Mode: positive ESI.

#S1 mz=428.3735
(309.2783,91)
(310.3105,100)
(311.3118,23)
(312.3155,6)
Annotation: Ion formula C25H50NO4+; adduct and structure open. Confidence 0.99. tR 8.4 min.
Ranked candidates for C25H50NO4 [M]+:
  0.19 CCCCCCCCC=CCCCCCCCC(=O)OCC[N+](C)(CCO)CCO
  0.81 not listed
Peak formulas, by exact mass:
  m/z 309.2783 C20H37O2+ loss of C5H13NO2
  m/z 310.3105 C20H40NO+ loss of C5H10O3

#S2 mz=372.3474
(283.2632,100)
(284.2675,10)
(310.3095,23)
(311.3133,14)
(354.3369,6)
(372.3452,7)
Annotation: Likely formula C22H45NO3 ([M+H]+, ion C22H46NO3+). Confidence 0.82. tR 8.4 min.
Ranked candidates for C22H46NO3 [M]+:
  0.11 2-hexadecanoyloxyethyl-(2-hydroxyethyl)-dimethylazanium, CCCCCCCCCCCCCCCC(=O)OCC[N+](C)(C)CCO
  0.89 not listed
Peak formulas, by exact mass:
  m/z 283.2632 C18H35O2+ loss of C4H11NO
  m/z 310.3095 C20H40NO+ loss of C2H6O2
  m/z 354.3369 C22H44NO2+ loss of H2O
  m/z 372.3452 C22H46NO3+ precursor

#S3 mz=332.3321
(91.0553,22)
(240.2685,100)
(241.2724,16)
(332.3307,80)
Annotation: [M]+ of C23H42N: Benzyl-dimethyl-tetradecylammonium, CCCCCCCCCCCCCC[N+](C)(C)Cc1ccccc1, or an isomer much like it. Confidence 0.97. tR 8.5 min.
Ranked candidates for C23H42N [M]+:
  0.97 Benzyl-dimethyl-tetradecylammonium, CCCCCCCCCCCCCC[N+](C)(C)Cc1ccccc1
  0.03 not listed
Peak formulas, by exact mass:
  m/z 91.0553 C7H7+
  m/z 240.2685 C16H34N+ loss of C7H8
  m/z 332.3307 C23H42N+ precursor

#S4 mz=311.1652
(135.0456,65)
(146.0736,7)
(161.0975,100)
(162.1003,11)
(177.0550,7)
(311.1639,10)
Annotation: Avobenzone, C20H22O3, [M+H]+, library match (level 2). SMILES COc1ccc(C(=O)CC(=O)c2ccc(C(C)(C)C)cc2)cc1 Stereochemistry is not determined. tR 9.5 min.
Peak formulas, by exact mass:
  m/z 135.0456 C8H7O2+ methylenedioxybenzyl or methoxybenzoyl
  m/z 161.0975 C11H13O+ (*C(=O)c1ccc(C(C)(C)C)cc1)
  m/z 177.0550 C10H9O3+ (*C(=O)CC(=O)c1ccc(OC)cc1)
  m/z 311.1639 C20H23O3+ precursor

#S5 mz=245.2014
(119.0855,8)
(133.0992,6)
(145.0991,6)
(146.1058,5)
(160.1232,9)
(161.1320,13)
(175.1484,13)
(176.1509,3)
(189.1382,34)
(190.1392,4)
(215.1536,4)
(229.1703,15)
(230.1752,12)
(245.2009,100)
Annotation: Xylometazoline, Cc1cc(C(C)(C)C)cc(C)c1CC1=NCCN1; C16H24N2, [M+H]+. No standard was run. Class: Benzene and substituted derivatives. Confidence 1.00. tR 5.3 min.
Ranked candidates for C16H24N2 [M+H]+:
  1.00 Xylometazoline, Cc1cc(C(C)(C)C)cc(C)c1CC1=NCCN1
  0.00 not listed
Peak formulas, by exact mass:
  m/z 119.0855 C9H11+ loss of C7H14N2
  m/z 133.0992 C10H13+ loss of C6H12N2
  m/z 161.1320 C12H17+ (*c1c(C)cc(C(C)(C)C)cc1C)
  m/z 175.1484 C13H19+ (*Cc1c(C)cc(C(C)(C)C)cc1C)
  m/z 189.1382 C12H17N2+ (*c1cc(C)c(CC2=NCCN2)c(C)c1)
  m/z 215.1536 C14H19N2+ loss of C2H6
  m/z 229.1703 C15H21N2+ loss of CH4
  m/z 245.2009 C16H25N2+ precursor

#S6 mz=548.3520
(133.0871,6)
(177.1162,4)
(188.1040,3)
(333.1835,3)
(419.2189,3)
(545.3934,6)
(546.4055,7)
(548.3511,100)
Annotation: Unknown. tR 9.3 min.

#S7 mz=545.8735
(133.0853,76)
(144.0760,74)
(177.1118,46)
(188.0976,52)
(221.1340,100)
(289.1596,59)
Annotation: Not annotated. tR 9.3 min.

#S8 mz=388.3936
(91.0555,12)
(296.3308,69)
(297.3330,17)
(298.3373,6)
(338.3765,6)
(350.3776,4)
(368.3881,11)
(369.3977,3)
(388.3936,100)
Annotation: [M]+ of C27H50N: N-Benzyldimethylstearyl ammonium, CCCCCCCCCCCCCCCCCC[N+](C)(C)Cc1ccccc1, or an isomer much like it. Confidence 0.98. tR 10.0 min.
Ranked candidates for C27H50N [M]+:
  0.98 N-Benzyldimethylstearyl ammonium, CCCCCCCCCCCCCCCCCC[N+](C)(C)Cc1ccccc1
  0.02 not listed
Peak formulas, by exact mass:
  m/z 91.0555 C7H7+
  m/z 296.3308 C20H42N+ loss of C7H8
  m/z 338.3765 C23H48N+ loss of C4H2
  m/z 350.3776 C24H48N+ loss of C3H2
  m/z 388.3936 C27H50N+ precursor

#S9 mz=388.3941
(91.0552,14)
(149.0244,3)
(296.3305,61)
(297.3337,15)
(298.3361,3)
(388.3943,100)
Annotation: [M]+ of C27H50N: N-Benzyldimethylstearyl ammonium, CCCCCCCCCCCCCCCCCC[N+](C)(C)Cc1ccccc1, or an isomer much like it. Confidence 0.94. tR 9.9 min.
Ranked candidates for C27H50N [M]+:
  0.94 N-Benzyldimethylstearyl ammonium, CCCCCCCCCCCCCCCCCC[N+](C)(C)Cc1ccccc1
  0.06 not listed
Peak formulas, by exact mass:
  m/z 91.0552 C7H7+
  m/z 296.3305 C20H42N+ loss of C7H8
  m/z 388.3943 C27H50N+ precursor

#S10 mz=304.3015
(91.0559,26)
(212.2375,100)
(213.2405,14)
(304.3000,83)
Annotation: [M]+ of C21H38N: Benzododecinium, CCCCCCCCCCCC[N+](C)(C)Cc1ccccc1, or an isomer much like it. Confidence 0.97. tR 7.7 min.
Ranked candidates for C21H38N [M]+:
  0.97 Benzododecinium, CCCCCCCCCCCC[N+](C)(C)Cc1ccccc1
  0.03 not listed
Peak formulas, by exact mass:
  m/z 91.0559 C7H7+
  m/z 212.2375 C14H30N+ loss of C7H8
  m/z 304.3000 C21H38N+ precursor

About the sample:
Species named by the depositors: Homo sapiens
Instrument: maXis
Material: child mattress dust
Health: asthma
Dataset: Mattress Dust
